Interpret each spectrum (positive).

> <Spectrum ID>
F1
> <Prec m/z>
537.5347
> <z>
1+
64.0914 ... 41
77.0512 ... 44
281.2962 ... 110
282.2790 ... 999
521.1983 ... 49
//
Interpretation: Ion formula C34H69N2O2+; adduct and structure open. Likely class: Fatty Acyls. Confidence 0.99. tR 1139 s. Energy setting: 50.
Chance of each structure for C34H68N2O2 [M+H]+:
- N-[2-(hexadecanoylamino)ethyl]hexadecanamide, CCCCCCCCCCCCCCCC(=O)NCCNC(=O)CCCCCCCCCCCCCCC 44%
- 2-hexyl-N-[2-(2-hexyldecanoylamino)ethyl]decanamide, CCCCCCCCC(CCCCCC)C(=O)NCCNC(=O)C(CCCCCC)CCCCCCCC 7%
- none of these 49%
Fragment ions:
- 282.2790 C18H36NO+

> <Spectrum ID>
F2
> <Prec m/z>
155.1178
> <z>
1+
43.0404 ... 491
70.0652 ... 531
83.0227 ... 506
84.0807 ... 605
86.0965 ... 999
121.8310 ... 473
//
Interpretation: Ion formula C8H15N2O+; adduct and structure open. Confidence 0.97. tR 1117 s. Energy setting: 50.
Fragment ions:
- 70.0652 C4H8N+ loss of C4H7NO
- 84.0807 C5H10N+ loss of C3H5NO
- 86.0965 C5H12N+ loss of C3H3NO

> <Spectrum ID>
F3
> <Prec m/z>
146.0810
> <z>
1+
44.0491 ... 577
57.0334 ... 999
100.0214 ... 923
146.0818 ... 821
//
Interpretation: Ion formula C6H12NO3+; adduct and structure open. Confidence 0.93. tR 1133 s. Energy setting: 50.
Fragment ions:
- 44.0491 C2H6N+
- 57.0334 C3H5O+ loss of C3H7NO2
- 146.0818 C6H12NO3+ precursor

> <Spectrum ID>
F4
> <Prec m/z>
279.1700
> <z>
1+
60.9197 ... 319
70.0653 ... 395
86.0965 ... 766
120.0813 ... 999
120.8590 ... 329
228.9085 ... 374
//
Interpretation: Likely formula C15H22N2O3 ([M+H]+, ion C15H23N2O3+). Likely class: Carboxylic acids and derivatives. Confidence 0.94. tR 1130 s. Energy setting: 50.
Chance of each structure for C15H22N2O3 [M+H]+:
- H-Leu-Phe-OH, CC(C)CC(N)C(=O)NC(Cc1ccccc1)C(=O)O 4%
- H-Ile-Phe, CCC(C)C(N)C(=O)NC(Cc1ccccc1)C(=O)O 4%
- Phenylalanylisoleucine, CCC(C)C(NC(=O)C(N)Cc1ccccc1)C(=O)O 4%
- H-Phe-Leu-OH, CC(C)CC(NC(=O)C(N)Cc1ccccc1)C(=O)O 4%
- none of these 84%
Fragment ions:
- 70.0653 C4H8N+
- 86.0965 C5H12N+
- 120.0813 C8H10N+

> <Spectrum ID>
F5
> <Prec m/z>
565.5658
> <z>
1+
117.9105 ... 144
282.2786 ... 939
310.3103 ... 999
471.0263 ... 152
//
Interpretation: Ion formula C36H73N2O2+; adduct and structure open. Confidence 0.91. tR 1144 s. Energy setting: 50.
Chance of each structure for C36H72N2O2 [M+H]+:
- N-[2-(hexadecanoylamino)ethyl]octadecanamide, CCCCCCCCCCCCCCCCCC(=O)NCCNC(=O)CCCCCCCCCCCCCCC 37%
- N-[4-(hexadecanoylamino)butyl]hexadecanamide, CCCCCCCCCCCCCCCC(=O)NCCCCNC(=O)CCCCCCCCCCCCCCC 4%
- none of these 59%
Fragment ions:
- 282.2786 C18H36NO+
- 310.3103 C20H40NO+

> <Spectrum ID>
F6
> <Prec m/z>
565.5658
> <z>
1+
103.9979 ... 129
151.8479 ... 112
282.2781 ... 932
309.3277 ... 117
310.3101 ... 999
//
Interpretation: Ion formula C36H73N2O2+; adduct and structure open. Confidence 0.93. tR 1190 s. Energy setting: 50.
Chance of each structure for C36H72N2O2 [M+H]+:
- N-[2-(hexadecanoylamino)ethyl]octadecanamide, CCCCCCCCCCCCCCCCCC(=O)NCCNC(=O)CCCCCCCCCCCCCCC 37%
- N-[4-(hexadecanoylamino)butyl]hexadecanamide, CCCCCCCCCCCCCCCC(=O)NCCCCNC(=O)CCCCCCCCCCCCCCC 6%
- none of these 57%
Fragment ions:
- 282.2781 C18H36NO+
- 310.3101 C20H40NO+

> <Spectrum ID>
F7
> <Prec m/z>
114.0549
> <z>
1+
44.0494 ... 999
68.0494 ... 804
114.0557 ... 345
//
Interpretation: Ion formula C5H8NO2+; adduct and structure open. Likely class: Carboxylic acids and derivatives. Confidence 0.99. tR 1130 s. Energy setting: 50.
Chance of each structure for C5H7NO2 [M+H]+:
- 1-Pyrroline-5-carboxylic acid, O=C(O)C1CCC=N1 9%
- Propargylglycine, C#CCC(N)C(=O)O 4%
- Acetic acid, 2-(prop-2-ynylamino)-, C#CCNCC(=O)O 3%
- none of these 84%
Fragment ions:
- 44.0494 C2H6N+ loss of C3H2O2
- 68.0494 C4H6N+ loss of CH2O2
- 114.0557 C5H8NO2+ precursor

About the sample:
Source: Escherichia coli
MS platform: Thermo Orbitrap Exploris 240
Material: culture supernatant
Dose: 4x MIC
Strain: clinical isolate
Time: 0 h
Data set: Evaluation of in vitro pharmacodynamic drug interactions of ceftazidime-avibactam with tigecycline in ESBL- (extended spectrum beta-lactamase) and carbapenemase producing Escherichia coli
